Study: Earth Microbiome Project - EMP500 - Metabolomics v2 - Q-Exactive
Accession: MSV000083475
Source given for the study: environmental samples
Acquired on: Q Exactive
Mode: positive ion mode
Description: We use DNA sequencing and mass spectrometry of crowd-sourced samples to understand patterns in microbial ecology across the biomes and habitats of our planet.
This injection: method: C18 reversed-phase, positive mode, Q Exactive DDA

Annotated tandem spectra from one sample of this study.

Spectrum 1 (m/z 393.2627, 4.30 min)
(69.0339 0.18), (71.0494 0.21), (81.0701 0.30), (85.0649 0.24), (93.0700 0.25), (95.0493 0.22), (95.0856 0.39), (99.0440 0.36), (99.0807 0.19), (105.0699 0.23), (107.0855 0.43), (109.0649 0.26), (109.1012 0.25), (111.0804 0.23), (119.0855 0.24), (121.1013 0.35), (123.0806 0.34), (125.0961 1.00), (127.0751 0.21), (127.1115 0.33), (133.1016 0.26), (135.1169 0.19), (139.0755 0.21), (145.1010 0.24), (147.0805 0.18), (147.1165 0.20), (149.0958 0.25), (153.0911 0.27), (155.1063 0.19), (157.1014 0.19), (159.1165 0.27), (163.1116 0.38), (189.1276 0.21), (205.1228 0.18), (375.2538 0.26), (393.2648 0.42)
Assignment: Ion formula probably C23H37O5+.
Peaks:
  393.2648 C23H37O5+ (precursor)
  375.2538 C23H35O4+
  205.1228 C13H17O2+
  189.1276 C13H17O+
  163.1116 C11H15O+
  159.1165 C12H15+
  157.1014 C12H13+
  155.1063 C9H15O2+
  153.0911 C9H13O2+
  149.0958 C10H13O+
  147.1165 C11H15+
  147.0805 C10H11O+
  145.1010 C11H13+
  139.0755 C8H11O2+
  135.1169 C10H15+
  133.1016 C10H13+
  127.1115 C8H15O+
  127.0751 C7H11O2+
  125.0961 C8H13O+
  123.0806 C8H11O+
  119.0855 C9H11+
  111.0804 C7H11O+
  109.1012 C8H13+
  109.0649 C7H9O+
  107.0855 C8H11+
  105.0699 C8H9+
  99.0807 C6H11O+
  99.0440 C5H7O2+
  95.0856 C7H11+
  95.0493 C6H7O+
  93.0700 C7H9+
  85.0649 C5H9O+
  81.0701 C6H9+
  71.0494 C4H7O+
  69.0339 C4H5O+

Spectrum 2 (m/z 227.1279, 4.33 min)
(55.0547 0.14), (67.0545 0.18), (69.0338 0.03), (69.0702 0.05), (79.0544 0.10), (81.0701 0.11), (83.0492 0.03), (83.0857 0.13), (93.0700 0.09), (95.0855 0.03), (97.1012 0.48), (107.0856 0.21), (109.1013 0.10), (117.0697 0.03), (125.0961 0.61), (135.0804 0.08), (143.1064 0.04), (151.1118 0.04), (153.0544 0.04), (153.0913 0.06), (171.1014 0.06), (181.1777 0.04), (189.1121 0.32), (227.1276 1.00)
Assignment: The ion is C12H19O4+.
Peaks:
  227.1276 C12H19O4+ (precursor)
  189.1121 C9H17O4+
  171.1014 C9H15O3+
  153.0913 C9H13O2+
  153.0544 C8H9O3+
  151.1118 C10H15O+
  143.1064 C8H15O2+
  135.0804 C9H11O+
  125.0961 C8H13O+
  117.0697 C9H9+
  109.1013 C8H13+
  107.0856 C8H11+
  97.1012 C7H13+
  95.0855 C7H11+
  93.0700 C7H9+
  83.0857 C6H11+
  83.0492 C5H7O+
  81.0701 C6H9+
  79.0544 C6H7+
  69.0702 C5H9+
  69.0338 C4H5O+
  67.0545 C5H7+
  55.0547 C4H7+

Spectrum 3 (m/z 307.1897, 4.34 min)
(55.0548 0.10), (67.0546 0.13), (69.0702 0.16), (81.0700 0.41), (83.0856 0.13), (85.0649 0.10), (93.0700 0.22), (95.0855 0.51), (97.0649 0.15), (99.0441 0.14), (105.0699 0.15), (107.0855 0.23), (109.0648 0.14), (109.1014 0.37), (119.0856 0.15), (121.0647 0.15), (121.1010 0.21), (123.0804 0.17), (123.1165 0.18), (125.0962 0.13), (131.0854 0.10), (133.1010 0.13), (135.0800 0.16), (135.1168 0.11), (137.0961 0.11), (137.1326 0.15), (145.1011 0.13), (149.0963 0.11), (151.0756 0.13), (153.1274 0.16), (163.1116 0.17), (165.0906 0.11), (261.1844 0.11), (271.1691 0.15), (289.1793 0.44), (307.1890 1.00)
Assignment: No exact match. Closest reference: FA 18:2;O3 ([M+H-2H2O]+ 293.2111), shifted by +13.9793 (+O -H2). That gives C18H27O4+. Suggests CH2 oxidized to a carbonyl. The scaffold is a hypothesis.
Peaks:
  307.1890 C18H27O4+ (precursor)
  289.1793 C18H25O3+
  271.1691 C18H23O2+
  261.1844 C17H25O2+
  165.0906 C10H13O2+
  163.1116 C11H15O+
  151.0756 C9H11O2+
  149.0963 C10H13O+
  145.1011 C11H13+
  137.0961 C9H13O+
  135.1168 C10H15+
  135.0800 C9H11O+
  133.1010 C10H13+
  131.0854 C10H11+
  125.0962 C8H13O+
  123.1165 C9H15+
  123.0804 C8H11O+
  121.0647 C8H9O+
  119.0856 C9H11+
  109.1014 C8H13+
  109.0648 C7H9O+
  107.0855 C8H11+
  105.0699 C8H9+
  97.0649 C6H9O+
  95.0855 C7H11+
  93.0700 C7H9+
  83.0856 C6H11+
  81.0700 C6H9+
  69.0702 C5H9+
  67.0546 C5H7+
  55.0548 C4H7+
